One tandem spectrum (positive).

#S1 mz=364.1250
91.0306   91
110.0717   1100 "C5H8N3+"
129.0185   685 "C5H5O4+"
136.0508   108
156.0770   106
188.9852   79
190.0613   769 "C9H8N3O2+ (loss of C6H10N2O4)"
207.0879   350
209.0559   112
235.0828   223 "C10H11N4O3+ (loss of C5H7NO3)"
236.0668   701 "C10H10N3O4+ (loss of C5H8N2O2)"
253.0933   698 "C10H13N4O4+ (loss of C5H5NO2)"
263.0778   159 "C11H11N4O4+ (loss of C4H7NO2)"
290.1249   181 "C13H16N5O3+ (loss of C2H2O3)"
300.1093   214 "C14H14N5O3+ (loss of CH2O2 + H2O)"
303.3299   89
318.1199   3799 "C14H16N5O4+ (loss of CH2O2)"
319.1233   482
336.1304   83
346.1148   611 "C15H16N5O5+ (loss of H2O)"
364.1252   10000 "precursor"
Interpretation: Composition C15H18N5O6+; not identified further. Another ion of the same compound would help confirm this. Elutes at 99 s.

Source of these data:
Organism: Vipera
Instrument: Q Exactive HF
Preparation in this study: Venom samples analysed native or reduced with TCEP; top-down LC-MS/MS on Q Exactive HF.
Treatment: native (not reduced)
Material: venom
Title: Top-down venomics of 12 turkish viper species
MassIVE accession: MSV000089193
